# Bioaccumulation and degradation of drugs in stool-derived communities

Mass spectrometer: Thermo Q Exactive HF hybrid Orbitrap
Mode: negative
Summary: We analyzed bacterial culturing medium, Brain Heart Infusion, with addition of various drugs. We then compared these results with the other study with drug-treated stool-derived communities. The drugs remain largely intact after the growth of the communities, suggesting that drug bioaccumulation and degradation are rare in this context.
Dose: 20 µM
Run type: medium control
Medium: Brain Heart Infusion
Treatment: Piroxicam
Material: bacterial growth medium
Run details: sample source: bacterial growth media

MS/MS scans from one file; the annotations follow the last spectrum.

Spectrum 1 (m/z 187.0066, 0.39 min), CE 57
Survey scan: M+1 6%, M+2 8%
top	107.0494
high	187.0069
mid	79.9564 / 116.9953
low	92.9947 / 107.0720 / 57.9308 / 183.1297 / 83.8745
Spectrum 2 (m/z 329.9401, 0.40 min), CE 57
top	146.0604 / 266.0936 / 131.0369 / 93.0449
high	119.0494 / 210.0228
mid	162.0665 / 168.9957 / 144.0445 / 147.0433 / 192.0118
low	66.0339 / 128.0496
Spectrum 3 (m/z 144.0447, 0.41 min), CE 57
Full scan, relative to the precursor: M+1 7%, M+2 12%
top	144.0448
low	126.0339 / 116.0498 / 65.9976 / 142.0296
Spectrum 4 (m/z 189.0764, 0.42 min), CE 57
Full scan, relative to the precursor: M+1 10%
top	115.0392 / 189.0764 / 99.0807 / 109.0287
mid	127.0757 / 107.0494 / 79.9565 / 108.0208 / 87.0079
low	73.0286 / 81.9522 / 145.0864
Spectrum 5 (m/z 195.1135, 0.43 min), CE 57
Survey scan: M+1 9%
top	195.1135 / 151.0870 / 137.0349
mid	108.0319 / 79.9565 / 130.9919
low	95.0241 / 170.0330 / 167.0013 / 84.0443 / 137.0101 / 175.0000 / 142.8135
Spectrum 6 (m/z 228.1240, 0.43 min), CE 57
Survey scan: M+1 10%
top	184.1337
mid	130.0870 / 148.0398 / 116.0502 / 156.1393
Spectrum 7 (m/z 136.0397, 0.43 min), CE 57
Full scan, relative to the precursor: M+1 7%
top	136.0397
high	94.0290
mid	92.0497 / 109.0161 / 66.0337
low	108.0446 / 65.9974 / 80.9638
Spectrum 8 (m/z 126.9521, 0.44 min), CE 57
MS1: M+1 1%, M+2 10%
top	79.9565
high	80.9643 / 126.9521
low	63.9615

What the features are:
1 (187.0066): C7H7O4S-; most likely C7H8O4S as [M-H]-. No structure assigned. Class: Organic sulfuric acids and derivatives.
Structure candidates for C7H8O4S [M-H]-, most likely first: p-Cresol sulfate, Cc1ccc(OS(=O)(=O)O)cc1, p=0.31; (3-methylphenyl) hydrogen sulfate, Cc1cccc(OS(=O)(=O)O)c1, p=0.10; o-cresol sulfate, Cc1ccccc1OS(=O)(=O)O, p=0.08; other, p=0.51
Fragment ions: 187.0069 C7H7O4S- (precursor); 107.0494 C7H7O- loss of SO3
2 (329.9401): Unassigned.
3 (144.0447): C9H6NO-; most likely C9H7NO as [M-H]-. No structure assigned. Class: Indoles and derivatives.
Fragment ions: 144.0448 C9H6NO- (precursor); 116.0498 C8H6N- loss of CO; 65.9976 C3NO- loss of C6H6
4 (189.0764): The ion is C8H13O5-. Confidence 1.00.
Fragment ions: 189.0764 C8H13O5- (precursor); 127.0757 C7H11O2- loss of CH2O3; 115.0392 C5H7O3- loss of C3H6O2; 109.0287 C6H5O2- loss of C2H8O3; 107.0494 C7H7O- loss of CH6O4; 99.0807 C6H11O- loss of C2H2O4; 87.0079 C3H3O3-; 73.0286 C3H5O2-
5 (195.1135): C10H15N2O2-; most likely C10H16N2O2 as [M-H]-. No structure assigned. Confidence 0.98.
Structure candidates for C10H16N2O2 [M-H]-, most likely first: CC(C)Cc1ncc(C(C)O)[nH]c1=O (in silico), p=0.13; CCC(C)c1ncc(C(C)O)[nH]c1=O (in silico), p=0.05; CC(C)Cc1cnc(C(C)O)c(=O)[nH]1 (in silico), p=0.04; other, p=0.78
Fragment ions: 195.1135 C10H15N2O2- (precursor); 151.0870 C8H11N2O- loss of C2H4O; 137.0349 C6H5N2O2- loss of C4H10; 95.0241 C4H3N2O-
6 (228.1240): C11H18NO4-; most likely C11H19NO4 as [M-H]-. No structure assigned. Confidence 0.97.
Fragment ions: 184.1337 C10H18NO2- loss of CO2; 156.1393 C9H18NO- loss of C2O3; 148.0398 C8H6NO2- loss of C3H12O2; 130.0870 C6H12NO2- loss of C5H6O2; 116.0502 C8H6N-
7 (136.0397): C7H6NO2-; most likely C7H7NO2 as [M-H]-. No structure assigned.
Fragment ions: 136.0397 C7H6NO2- (precursor); 108.0446 C6H6NO- loss of CO; 94.0290 C5H4NO- loss of C2H2O; 92.0497 C6H6N- loss of CO2; 66.0337 C4H4N- loss of C3H2O2; 65.9974 C3NO- loss of C4H6O
8 (126.9521): CH3O3S2-; most likely CH4O3S2 as [M-H]-. No structure assigned.
Structure candidates for CH4O3S2 [M-H]-, most likely first: sulfanylmethanesulfonic acid, O=S(=O)(O)CS, p=0.38; sulfosulfanylmethane, CSS(=O)(=O)O, p=0.37; other, p=0.25
Fragment ions: 126.9521 CH3O3S2- (precursor); 80.9643 HO3S- loss of CH2S
